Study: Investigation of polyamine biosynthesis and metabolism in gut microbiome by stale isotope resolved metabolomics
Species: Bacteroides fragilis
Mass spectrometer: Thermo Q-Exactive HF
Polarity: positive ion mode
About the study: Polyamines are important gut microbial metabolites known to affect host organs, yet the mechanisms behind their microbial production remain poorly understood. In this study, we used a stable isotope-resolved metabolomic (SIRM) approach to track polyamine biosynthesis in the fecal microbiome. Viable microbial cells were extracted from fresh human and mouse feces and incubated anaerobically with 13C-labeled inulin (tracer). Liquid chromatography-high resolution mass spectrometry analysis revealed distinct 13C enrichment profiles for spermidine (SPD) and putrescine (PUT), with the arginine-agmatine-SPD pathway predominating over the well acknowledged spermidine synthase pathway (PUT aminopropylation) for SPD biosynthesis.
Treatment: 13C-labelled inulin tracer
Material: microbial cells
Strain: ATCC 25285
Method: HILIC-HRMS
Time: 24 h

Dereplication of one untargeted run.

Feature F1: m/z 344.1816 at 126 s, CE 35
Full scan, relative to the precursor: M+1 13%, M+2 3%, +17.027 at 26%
strong (>30%): 70.0658 [C4H8N+] 72.0815 [C4H10N+] 116.0709 [C5H10NO2+]
medium (5-30%): 127.0868 [C6H11N2O+] 201.1234 [C9H17N2O3+ (C6H9NO3 lost)] 86.0970 [C5H12N+] 199.1077 [C9H15N2O3+ (C6H11NO3 lost)] 155.0816 [C7H11N2O2+ (C8H15NO4 lost)] 227.1026 [C10H15N2O4+ (C5H11NO2 lost)] 89.0603 [C4H9O2+]
ID: C15H26N3O6+; most likely C15H25N3O6 as [M+H]+. No structure assigned. Class: Carboxylic acids and derivatives.
Structure candidates for C15H25N3O6 [M+H]+, most likely first: CC(C)C(NC(=O)C(N)C(C)C(=O)O)C(=O)N1CCCC1C(=O)O (in silico) 0.07; Glu-Val-Pro, CC(C)C(NC(=O)C(N)CCC(=O)O)C(=O)N1CCCC1C(=O)O 0.03; other 0.90

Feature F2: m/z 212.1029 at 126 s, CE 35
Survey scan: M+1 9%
strong (>30%): 212.1035 [C9H14N3O3+ precursor] 166.0975 [C8H12N3O+ (CH2O2 lost)]
medium (5-30%): 110.0716 [C5H8N3+ (C4H6O3 lost)] 195.0765 [C9H11N2O3+ (NH3 lost)] 70.0658 [C4H8N+ (C5H6N2O3 lost)] 184.1081 [C8H14N3O2+ (CO lost)]
weak (<5%): 125.0711 [C6H9N2O+ (C3H5NO2 lost)] 138.1026 [C7H12N3+ (C2H2O3 lost)] 167.1008 86.0969
ID: C9H14N3O3+; most likely C9H13N3O3 as [M+H]+. No structure assigned. Class: Carboxylic acids and derivatives.

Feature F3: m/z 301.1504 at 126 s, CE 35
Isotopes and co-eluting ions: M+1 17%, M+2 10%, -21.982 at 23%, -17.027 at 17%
strong (>30%): 127.0867 [C6H11N2O+ (C6H10N2O4 lost)] 70.0658 [C4H8N+] 155.0815 [C7H11N2O2+ (C5H10N2O3 lost)] 86.0970 [C5H12N+]
medium (5-30%): 102.0917 [C5H12NO+ (C7H9N3O4 lost)] 132.0656 [C5H10NO3+ (C7H11N3O2 lost)] 143.1180 [C7H15N2O+ (C5H6N2O4 lost)] 72.0815 [C4H10N+] 116.0708 [C5H10NO2+ (C7H11N3O3 lost)] 244.1291 [C10H18N3O4+ (C2H3NO lost)]
ID: C12H21N4O5+; most likely C12H20N4O5 as [M+H]+. No structure assigned.

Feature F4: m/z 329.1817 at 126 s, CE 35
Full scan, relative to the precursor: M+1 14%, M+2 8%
strong (>30%): 70.0658 [C4H8N+] 127.0867 [C6H11N2O+] 155.0815 [C7H11N2O2+ (C7H14N2O3 lost)] 72.0814 [C4H10N+] 86.0970 [C5H12N+] 116.0708 [C5H10NO2+] 169.1335 [C9H17N2O+ (C5H8N2O4 lost)]
medium (5-30%): 229.1546 [C11H21N2O3+ (C3H4N2O2 lost)] 197.1285 [C10H17N2O2+ (C4H8N2O3 lost)] 186.1236 [C8H16N3O2+ (C6H9NO3 lost)]
ID: C14H25N4O5+; most likely C14H24N4O5 as [M+H]+. No structure assigned.

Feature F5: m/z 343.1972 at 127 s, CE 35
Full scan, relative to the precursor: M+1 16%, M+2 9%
strong (>30%): 70.0658 [C4H8N+] 127.0867 [C6H11N2O+] 155.0815 [C7H11N2O2+ (C8H16N2O3 lost)]
medium (5-30%): 244.1290 [C10H18N3O4+ (C5H9NO lost)] 187.1077 [C8H15N2O3+ (C7H12N2O2 lost)] 72.0814 [C4H10N+] 86.0970 [C5H12N+] 116.0708 [C5H10NO2+] 229.1546 [C11H21N2O3+ (C4H6N2O2 lost)] 169.1336 [C9H17N2O+ (C6H10N2O4 lost)]
ID: C15H27N4O5+; most likely C15H26N4O5 as [M+H]+. No structure assigned.
